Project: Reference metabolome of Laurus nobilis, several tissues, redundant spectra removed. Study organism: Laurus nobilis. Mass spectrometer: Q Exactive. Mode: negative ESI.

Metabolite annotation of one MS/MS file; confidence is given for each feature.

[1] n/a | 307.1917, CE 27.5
strong (>30%): 289.1812 [C18H25O3- loss of H2O] 307.1913 [precursor] 245.1914 [C17H25O- loss of CH2O3]
medium (5-30%): 209.1186 [C12H17O3- loss of C6H10O] 185.1183 [C10H17O3- loss of C8H10O] 163.1132 [C11H15O- loss of C7H12O3] 125.0974 [C8H13O- loss of C10H14O3] 191.1443 [C13H19O- loss of C5H8O3] 137.0974 [C9H13O- loss of C9H14O3] 290.1852 225.1132 [C12H17O4- loss of C6H10] 207.1029 [C12H15O3- loss of C6H12O] 263.2021 [C17H27O2- loss of CO2] 97.0662 [C6H9O-] 123.0454 [C7H7O2- loss of C11H20O2] 59.0138 [C2H3O2-] 57.0344 [C3H5O-] 97.0297 [C5H5O2-] 246.1947 81.0347 [C5H5O-] 165.1284 [C11H17O- loss of C7H10O3] 121.0660 [C8H9O- loss of C10H18O3]
Call: The ion is C18H27O4-. Estimated probability 1.00.

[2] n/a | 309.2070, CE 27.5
strong (>30%): 309.2070 [precursor] 171.1026 [C9H15O3- loss of C9H14O] 97.0295 [C5H5O2-] 137.0973 [C9H13O- loss of C9H16O3] 291.1963
medium (5-30%): 185.1182 [C10H17O3- loss of C8H12O] 69.0344 [C4H5O-] 119.0865 [C9H11- loss of C9H18O4] 125.0968 [C8H13O- loss of C10H16O3] 85.0294 [C4H5O2-] 273.1852 211.1336 [C12H19O3- loss of C6H10O]
weak (<5%): 201.1131 [C10H17O4- loss of C8H12] 292.2005 83.0502 [C5H7O-] 221.1180 [C13H17O3- loss of C5H12O] 239.1277 59.0138 [C2H3O2-] 111.0817 [C7H11O- loss of C11H18O3] 155.1077 [C9H15O2- loss of C9H14O2] 183.1027 [C10H15O3- loss of C8H14O] 172.1060
Call: The ion is C18H29O4-. Estimated probability 1.00.

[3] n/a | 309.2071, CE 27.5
strong (>30%): 291.1965 [C18H27O3- loss of H2O] 309.2072 [precursor]
medium (5-30%): 97.0296 [C5H5O2-] 171.1027 [C9H15O3- loss of C9H14O] 165.1284 [C11H17O- loss of C7H12O3] 247.2067 [C17H27O- loss of CH2O3] 227.1288 [C12H19O4- loss of C6H10] 292.2004 209.1190 [C12H17O3- loss of C6H12O] 221.1556 [C14H21O2- loss of C4H8O2] 195.1392 [C12H19O2- loss of C6H10O2]
weak (<5%): 193.1236 [C12H17O2- loss of C6H12O2] 57.0344 [C3H5O-] 69.0346 [C4H5O-] 273.1861 [C18H25O2- loss of 2 H2O] 223.1337 [C13H19O3- loss of C5H10O] 163.1129 [C11H15O- loss of C7H14O3] 125.0973 137.0972 181.1231 97.0659 193.1600
Call: The ion is C18H29O4-. Estimated probability 1.00.

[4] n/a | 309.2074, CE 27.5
strong (>30%): 291.1972 [C18H27O3- loss of H2O] 309.2072 [precursor] 171.1029 [C9H15O3- loss of C9H14O] 185.1188 [C10H17O3- loss of C8H12O] 121.1022 [C9H13- loss of C9H16O4] 125.0970 [C8H13O- loss of C10H16O3]
medium (5-30%): 275.2014 119.0867 [C9H11- loss of C9H18O4] 209.1554 [C13H21O2- loss of C5H8O2] 137.0977 [C9H13O- loss of C9H16O3] 197.1194 [C11H17O3- loss of C7H12O] 59.0137 [C2H3O2-] 57.0345 [C3H5O-] 291.2300 151.0760 [C9H11O2- loss of C9H18O2] 152.0846 [C9H12O2-•] 151.0398 [C8H7O3- loss of C10H22O] 69.0347 [C4H5O-] 249.2223 111.0825 [C7H11O- loss of C11H18O3] 57.0022 163.8454
Call: The ion is C18H29O4-. Estimated probability 1.00.

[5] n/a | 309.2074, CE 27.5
strong (>30%): 291.1968 [C18H27O3- loss of H2O] 211.1342 [C12H19O3- loss of C6H10O]
medium (5-30%): 121.1024 [C9H13- loss of C9H16O4] 292.2004 185.1181 [C10H17O3- loss of C8H12O] 125.0972 [C8H13O- loss of C10H16O3] 309.2070 [precursor] 171.1030 [C9H15O3- loss of C9H14O] 212.1372
weak (<5%): 137.0969 [C9H13O- loss of C9H16O3] 197.1184 59.0138 97.0659 167.1442 57.0345 67.0188 209.1187 223.1338 225.1499 111.0812 66.9175 154.9181
Call: The ion is C18H29O4-. Estimated probability 1.00.

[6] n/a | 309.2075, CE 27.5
strong (>30%): 309.2066 [precursor] 291.1968 [C18H27O3- loss of H2O]
medium (5-30%): 171.1029 [C9H15O3- loss of C9H14O] 137.0974 [C9H13O- loss of C9H16O3] 155.1080 [C9H15O2- loss of C9H14O2] 247.2068 [C17H27O- loss of CH2O3] 151.0767 [C9H11O2- loss of C9H18O2] 265.2163 209.1550 [C13H21O2- loss of C5H8O2] 83.0503 [C5H7O-] 193.1241 [C12H17O2- loss of C6H12O2] 125.0972 [C8H13O- loss of C10H16O3] 292.2008 152.0841
weak (<5%): 59.0139 [C2H3O2-] 139.1131 [C9H15O- loss of C9H14O3] 209.1180 [C12H17O3- loss of C6H12O] 153.0916 [C9H13O2- loss of C9H16O2] 80.0266 151.0400 [C8H7O3- loss of C10H22O] 97.0660 [C6H9O-] 57.0345 [C3H5O-]
Call: The ion is C18H29O4-. Estimated probability 1.00.

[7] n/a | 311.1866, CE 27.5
strong (>30%): 59.0138 [C2H3O2-]
medium (5-30%): 80.9652 149.0091 135.0452 [C8H7O2- loss of C9H20O3] 311.1861 [precursor] 297.1005
weak (<5%): 179.0353 87.0088 57.0344 270.1948 68.0581 83.0498 71.0137 98.0287
Call: Ion C17H27O5-, likely [M-H]- of C17H28O5; structure open. Estimated probability 0.90.

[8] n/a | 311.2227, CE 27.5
strong (>30%): 311.2228 [precursor] 249.2224 [C17H29O- loss of CH2O3]
medium (5-30%): 293.2124 [C18H29O3- loss of H2O]
weak (<5%): 59.0138 [C2H3O2-] 250.2260 183.0119 267.2325 294.2138 57.0343 197.0276 149.0247 71.0136 101.0245 230.0253 251.1147 282.0792
Call: The ion is C18H31O4-. Likely class: Fatty Acyls. Estimated probability 1.00.

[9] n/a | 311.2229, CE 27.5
strong (>30%): 311.2227 [precursor]
medium (5-30%): 293.2122 [C18H29O3- loss of H2O] 171.1027 [C9H15O3- loss of C9H16O] 193.1235 [C12H17O2- loss of C6H14O2] 139.1130 [C9H15O- loss of C9H16O3] 211.1340 [C12H19O3- loss of C6H12O]
weak (<5%): 59.0137 [C2H3O2-] 113.0970 [C7H13O- loss of C11H18O3] 97.0293 [C5H5O2-] 294.2153 197.1183 [C11H17O3- loss of C7H14O] 57.0344 [C3H5O-] 125.0975 [C8H13O- loss of C10H18O3] 99.0815 [C6H11O-] 181.1231 [C11H17O2- loss of C7H14O2] 165.1286 [C11H17O- loss of C7H14O3] 121.1023 [C9H13- loss of C9H18O4] 183.1388 [C11H19O2- loss of C7H12O2] 249.2209 97.0658 [C6H9O-] 135.0457 [C8H7O2- loss of C10H24O2] 172.1059
Call: The ion is C18H31O4-. Estimated probability 1.00.

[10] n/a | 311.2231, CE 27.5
strong (>30%): 311.2231 [precursor] 171.1028 [C9H15O3- loss of C9H16O] 293.2126 [C18H29O3- loss of H2O]
medium (5-30%): 139.1130 [C9H15O- loss of C9H16O3] 113.0973 [C7H13O- loss of C11H18O3]
weak (<5%): 211.1335 [C12H19O3- loss of C6H12O] 294.2164 59.0138 [C2H3O2-] 185.1181 [C10H17O3- loss of C8H14O] 201.1132 [C10H17O4- loss of C8H14] 275.2021 [C18H27O2- loss of 2 H2O] 121.1023 [C9H13- loss of C9H18O4] 125.0974 [C8H13O- loss of C10H18O3] 57.0346 [C3H5O-] 97.0298 [C5H5O2-] 127.1126 [C8H15O- loss of C10H16O3] 153.0920 [C9H13O2- loss of C9H18O2] 172.1065 249.2233 [C17H29O- loss of CH2O3] 140.1170 167.1078 195.1392
Call: The ion is C18H31O4-. Estimated probability 1.00.

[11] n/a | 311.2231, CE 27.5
strong (>30%): 311.2228 [precursor]
medium (5-30%): 293.2126 [C18H29O3- loss of H2O]
weak (<5%): 125.0973 [C8H13O- loss of C10H18O3] 59.0139 [C2H3O2-] 249.2229 [C17H29O- loss of CH2O3] 200.1056 155.1443 [C10H19O- loss of C8H12O3] 139.1130 [C9H15O- loss of C9H16O3] 171.1025 [C9H15O3- loss of C9H16O] 267.2316 141.0920 [C8H13O2- loss of C10H18O2] 265.2178 [C17H29O2- loss of CH2O2] 153.0923 [C9H13O2- loss of C9H18O2] 157.1234 [C9H17O2- loss of C9H14O2] 57.0344 [C3H5O-] 141.1288 [C9H17O- loss of C9H14O3] 97.0656 [C6H9O-] 181.1593 [C12H21O- loss of C6H10O3] 183.0122 267.1748 275.2007 123.0816 [C8H11O- loss of C10H20O3]
Call: The ion is C18H31O4-. Estimated probability 1.00.

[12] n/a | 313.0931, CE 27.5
strong (>30%): 151.0401 [C8H7O3- loss of C6H10O5] 150.0324 [C8H6O3-•] 123.0453 [C7H7O2- loss of C7H10O6]
medium (5-30%): 107.0503 [C7H7O-] 59.0138 [C2H3O2-] 71.0138 [C3H3O2-] 89.0245 [C3H5O3-] 101.0246 [C4H5O3-] 113.0246 [C5H5O3-] 119.0350 [C4H7O4- loss of C10H10O4] 149.0243 [C8H5O3- loss of C6H12O5] 313.0929 [precursor] 152.0437
weak (<5%): 85.0296 [C4H5O2-] 72.9930 [C2HO3-] 87.0086 99.0089 109.0296 73.0294 161.0456 151.0754 83.0141
Call: Ion C14H17O8-, likely [M-H]- of C14H18O8; structure open. Estimated probability 0.98.

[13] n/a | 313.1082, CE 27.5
strong (>30%): 298.0846 [C17H14O5-•] 313.1082 [precursor] 151.0038
medium (5-30%): 267.0663 [C16H11O4- loss of C2H6O] 135.0089 123.0089 125.0245 [C6H5O3- loss of C12H12O2] 299.0882 148.0531 [C9H8O2-•] 79.0190 [C5H3O-] 153.0196 [C7H5O4- loss of C11H12O] 107.0139 149.0245 [C8H5O3- loss of C10H12O2]
weak (<5%): 281.0830 [C17H13O4- loss of CH4O] 251.0713 [C16H11O3- loss of C2H6O2] 152.0093 166.0265 268.0701 95.0137 109.0291 150.0318 59.0136
Call: Ion C18H17O5-, likely [M-H]- of C18H18O5; structure open. Estimated probability 0.99.
Possible structures for C18H18O5 [M-H]- (probability): CC=Cc1ccc(OC(=O)c2ccc(O)c(OC)c2)c(OC)c1, p=28% | none of these, p=72%

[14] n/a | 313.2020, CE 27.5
strong (>30%): 59.0138 [C2H3O2-]
weak (<5%): 253.1805 273.7398 121.0290 66.9540 88.8829
Call: Ion C17H29O5-, likely [M-H]- of C17H30O5; structure open. Estimated probability 0.96.

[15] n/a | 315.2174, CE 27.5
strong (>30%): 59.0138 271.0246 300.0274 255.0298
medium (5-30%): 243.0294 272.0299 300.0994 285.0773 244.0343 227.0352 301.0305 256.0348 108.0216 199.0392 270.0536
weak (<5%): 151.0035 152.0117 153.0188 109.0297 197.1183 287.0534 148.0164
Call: Unknown.

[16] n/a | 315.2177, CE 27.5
strong (>30%): 59.0138 [C2H3O2-]
weak (<5%): 109.0296 300.0276 96.9594 60.0171 117.0985 255.1043 152.0117 184.1570
Call: The ion is C17H31O5-. Estimated probability 0.97.

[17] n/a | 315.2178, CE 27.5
strong (>30%): 59.0139 [C2H3O2-]
weak (<5%): 71.0138 300.0277 96.9604 297.3040
Call: The ion is C17H31O5-. Estimated probability 0.97.

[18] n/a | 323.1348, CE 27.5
strong (>30%): 59.0138 [C2H3O2-] 323.1349 [precursor] 89.0245 [C3H5O3-] 71.0138 [C3H3O2-] 101.0245 [C4H5O3-]
medium (5-30%): 119.0350 [C4H7O4-] 113.0245 [C5H5O3-] 85.0295 [C4H5O2-]
weak (<5%): 95.0139 [C5H3O2-] 72.9930 [C2HO3-] 179.0561 58.0059 83.0137 161.0820 143.0352 161.0459 131.0349 60.0171 87.0088 73.0291 102.0284 99.0096
Call: The ion is C13H23O9-. Estimated probability 1.00.

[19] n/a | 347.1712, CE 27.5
strong (>30%): 71.0138 [C3H3O2-] 101.0245 [C4H5O3-] 59.0138 [C2H3O2-] 161.0456 [C6H9O5- loss of C10H18O3] 347.1709 [precursor] 85.0295 [C4H5O2-] 113.0245 [C5H5O3-] 73.0295 [C3H5O2-]
medium (5-30%): 89.0245 [C3H5O3-] 83.0139 [C4H3O2-] 99.0088 [C4H3O3-] 119.0352 [C4H7O4-] 55.0188 [C3H3O-] 159.0298 [C6H7O5- loss of C10H20O3] 95.0138 [C5H3O2-] 185.1182 [C10H17O3- loss of C6H10O5] 143.0349 [C6H7O4-] 57.0346 [C3H5O-]
weak (<5%): 72.9931 [C2HO3-] 109.0661 [C7H9O-] 87.0088 [C3H3O3-] 285.1237
Call: Ion C16H27O8-, likely [M-H]- of C16H28O8; structure open. Estimated probability 0.93.

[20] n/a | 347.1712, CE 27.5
strong (>30%): 71.0139 [C3H3O2-] 101.0245 [C4H5O3-] 59.0138 [C2H3O2-] 97.0660 [C6H9O-] 85.0295 [C4H5O2-] 113.0246 [C5H5O3-] 161.0458 [C6H9O5- loss of C10H18O3] 89.0245 [C3H5O3-]
medium (5-30%): 347.1711 [precursor] 73.0295 [C3H5O2-] 185.1184 [C10H17O3- loss of C6H10O5] 99.0089 [C4H3O3-] 83.0139 [C4H3O2-] 167.1080 [C10H15O2- loss of C6H12O6] 119.0350 [C4H7O4-] 95.0139 [C5H3O2-] 159.0299 [C6H7O5- loss of C10H20O3] 127.0764 [C7H11O2-] 57.0345 [C3H5O-] 87.0088 [C3H3O3-]
weak (<5%): 72.9932 [C2HO3-] 55.0188 [C3H3O-]
Call: Ion C16H27O8-, likely [M-H]- of C16H28O8; structure open. Estimated probability 0.93.

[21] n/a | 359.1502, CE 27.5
strong (>30%): 149.0246 [C8H5O3-] 311.1288 [C19H19O4- loss of CH4O2] 165.0558 [C9H9O3- loss of C11H14O3] 150.0325 [C8H6O3-•]
medium (5-30%): 296.1055 [C18H16O4-•] 341.1396 [C20H21O5- loss of H2O] 121.0297 [C7H5O2-] 164.0480 [C9H8O3-•] 326.1154 195.0665 [C10H11O4- loss of C10H12O2] 137.0245 [C7H5O3-] 148.0533 179.0350 [C9H7O4- loss of C11H16O2] 309.1146 [C19H17O4- loss of CH6O2] 149.0605 [C9H9O2-] 283.0975 [C17H15O4- loss of C3H8O2] 312.1314 181.0505 [C9H9O4- loss of C11H14O2] 122.0379
weak (<5%): 297.1084 93.0347 [C6H5O-] 166.0275
Call: Ion C20H23O6-, likely [M-H]- of C20H24O6; structure open. Estimated probability 0.99.

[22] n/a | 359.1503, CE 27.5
strong (>30%): 241.0508 [C14H9O4- loss of C6H14O2] 271.0977 [C16H15O4- loss of C4H8O2] 256.0742 [C15H12O4-•] 213.0558 [C13H9O3- loss of C7H14O3]
medium (5-30%): 185.0609 [C12H9O2- loss of C8H14O4] 242.0542 195.0452 [C13H7O2- loss of C7H16O4] 272.1012 223.0400 164.0479 224.0477 257.0771
weak (<5%): 212.0480 287.2232 240.0431 214.0594 196.0520 197.0607 179.0715 341.2123 167.0503 171.0450
Call: Ion C20H23O6-, likely [M-H]- of C20H24O6; structure open. Estimated probability 0.99.

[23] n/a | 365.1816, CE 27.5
strong (>30%): 365.1816 [precursor] 203.1289 [C10H19O4- loss of C6H10O5]
medium (5-30%): 59.0138 [C2H3O2-] 157.1234 [C9H17O2-] 71.0138 [C3H3O2-] 89.0245 [C3H5O3-] 101.0245 [C4H5O3-] 113.0245 [C5H5O3-] 119.0351 [C4H7O4-]
weak (<5%): 85.0296 [C4H5O2-] 127.1131 [C8H15O-] 185.1178 [C10H17O3- loss of C6H12O6] 204.1326 73.0295 [C3H5O2-] 155.1078 [C9H15O2-] 72.9931 161.0451 83.0139 95.0138 58.0059 87.0088 99.0088
Call: Ion C16H29O9-, likely [M-H]- of C16H30O9; structure open. Estimated probability 0.99.

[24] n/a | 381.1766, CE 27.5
strong (>30%): 235.1186 [C10H19O6- loss of C6H10O4] 101.0245 [C4H5O3-] 71.0138 [C3H3O2-]
medium (5-30%): 59.0138 [C2H3O2-] 381.1761 [precursor] 85.0295 [C4H5O2-] 161.0456 [C6H9O5-] 73.0295 [C3H5O2-] 113.0245 [C5H5O3-] 83.0139 [C4H3O2-] 99.0088 [C4H3O3-] 89.0245 [C3H5O3-] 236.1218
weak (<5%): 55.0187 [C3H3O-] 159.0299 57.0345 143.0349 125.0245 87.0088 72.9932 95.0139 58.0059
Call: Ion C16H29O10-, likely [M-H]- of C16H30O10; structure open. Estimated probability 0.99.
Possible structures for C16H30O10 [M-H]- (probability): CCC(C)OC1OC(COC2OC(C)C(O)C(O)C2O)C(O)C(O)C1O (in silico), p=7% | CC(C)COC1OC(COC2OC(C)C(O)C(O)C2O)C(O)C(O)C1O (in silico), p=3% | none of these, p=90%

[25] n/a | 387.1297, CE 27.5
strong (>30%): 387.1287 [precursor] 59.0138 [C2H3O2-]
medium (5-30%): 177.0194 [C9H5O4-] 209.0456 [C10H9O5- loss of C7H14O5] 192.0428 [C10H8O4-•] 71.0138 [C3H3O2-] 96.9698 89.0245 [C3H5O3-] 225.0773 [C11H13O5- loss of C6H10O5] 78.9591 101.0245 [C4H5O3-] 194.0221 [C9H6O5-•] 372.1064 [C16H20O10-•] 113.0246 [C5H5O3-] 138.0320 [C7H6O3-•] 119.0354 [C4H7O4-] 154.0271 [C7H6O4-•] 137.0243 [C7H5O3-] 139.0036
weak (<5%): 210.0522 153.0553 [C8H9O3-] 120.9964
Call: Ion C17H23O10-, likely [M-H]- of C17H24O10; structure open. Estimated probability 0.98.
